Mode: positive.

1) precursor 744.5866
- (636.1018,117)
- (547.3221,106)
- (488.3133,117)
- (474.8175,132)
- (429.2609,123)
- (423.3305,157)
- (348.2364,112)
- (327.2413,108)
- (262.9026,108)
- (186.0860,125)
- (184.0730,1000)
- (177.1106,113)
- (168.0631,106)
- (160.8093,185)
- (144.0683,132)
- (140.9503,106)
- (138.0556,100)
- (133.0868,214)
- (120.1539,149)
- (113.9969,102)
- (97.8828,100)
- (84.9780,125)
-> [M+H]+ of PC O-34:2, C42H82NO7P (rule-based lipid annotation). Observed at 7.1 min.
Assigned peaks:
m/z 488.3133 C25H47NO6P+
m/z 429.2609 C22H40NO5P+•
m/z 184.0730 C5H15NO4P+
m/z 138.0556 C7H8NO2+

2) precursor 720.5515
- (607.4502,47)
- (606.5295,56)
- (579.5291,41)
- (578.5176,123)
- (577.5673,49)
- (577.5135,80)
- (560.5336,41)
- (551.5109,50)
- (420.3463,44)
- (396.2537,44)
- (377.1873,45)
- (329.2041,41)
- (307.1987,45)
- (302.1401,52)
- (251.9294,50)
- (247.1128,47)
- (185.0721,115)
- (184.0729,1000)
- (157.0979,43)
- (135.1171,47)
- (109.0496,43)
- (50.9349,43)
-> [M+H]+ of PC 31:0, C39H78NO8P (rule-based lipid annotation). Sum composition; the individual chains are not resolved. Observed at 8.1 min.
Assigned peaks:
m/z 607.4502 C36H64O5P+
m/z 247.1128 C18H15O+
m/z 184.0729 C5H15NO4P+
m/z 135.1171 C10H15+
m/z 109.0496 C3H9O4+

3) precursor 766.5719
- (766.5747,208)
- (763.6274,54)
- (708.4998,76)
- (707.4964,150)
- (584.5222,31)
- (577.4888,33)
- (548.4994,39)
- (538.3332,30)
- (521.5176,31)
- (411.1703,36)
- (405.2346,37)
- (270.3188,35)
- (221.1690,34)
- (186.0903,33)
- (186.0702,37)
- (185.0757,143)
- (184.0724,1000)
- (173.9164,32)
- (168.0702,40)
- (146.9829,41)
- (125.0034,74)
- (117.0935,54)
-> Composition C44H81NO7P+; not identified further. Likely class: Glycerophospholipids. Observed at 8.1 min.
Assigned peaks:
m/z 766.5747 C44H81NO7P+ (precursor)
m/z 708.4998 C40H71NO7P+
m/z 707.4964 C41H72O7P+
m/z 184.0724 C5H15NO4P+

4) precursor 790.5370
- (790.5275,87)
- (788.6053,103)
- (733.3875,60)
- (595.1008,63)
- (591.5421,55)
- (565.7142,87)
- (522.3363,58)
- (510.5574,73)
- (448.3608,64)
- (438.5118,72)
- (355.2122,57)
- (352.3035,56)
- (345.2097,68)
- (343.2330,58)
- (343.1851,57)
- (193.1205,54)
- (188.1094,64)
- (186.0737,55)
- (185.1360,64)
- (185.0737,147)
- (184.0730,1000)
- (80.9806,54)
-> Ion formula probably C45H77NO8P+. Likely class: Glycerophospholipids. Observed at 10.0 min.
Assigned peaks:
m/z 522.3363 C29H49NO5P+
m/z 184.0730 C5H15NO4P+

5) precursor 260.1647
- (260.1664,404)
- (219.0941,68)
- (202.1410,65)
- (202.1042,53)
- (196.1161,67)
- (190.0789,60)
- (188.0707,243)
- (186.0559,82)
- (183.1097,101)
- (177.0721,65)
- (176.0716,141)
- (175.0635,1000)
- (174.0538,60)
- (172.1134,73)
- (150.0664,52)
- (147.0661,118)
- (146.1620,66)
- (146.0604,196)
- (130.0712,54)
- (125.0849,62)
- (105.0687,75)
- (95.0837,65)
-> Ion C16H22NO2+, likely [M+H]+ of C16H21NO2; structure open. Likely class: Quinolines and derivatives. Observed at 12.4 min.
Assigned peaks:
m/z 260.1664 C16H22NO2+ (precursor)
m/z 188.0707 C11H10NO2+
m/z 176.0716 C10H10NO2+
m/z 175.0635 C10H9NO2+•
m/z 174.0538 C10H8NO2+
m/z 146.0604 C9H8NO+
m/z 105.0687 C8H9+
Structure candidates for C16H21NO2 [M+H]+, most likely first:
2-heptyl-3-hydroxy-4(1H)-Quinolone, CCCCCCCc1nc2ccccc2c(O)c1O (0.21)
something else (0.79)

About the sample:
Species named by the depositors: Pseudomonas aeruginosa group
MS platform: maXis
Setting: pH 6.5
Health: cystic fibrosis
Material: sputum culture in artificial CF medium
Title: WinCF pH Experiments
Repository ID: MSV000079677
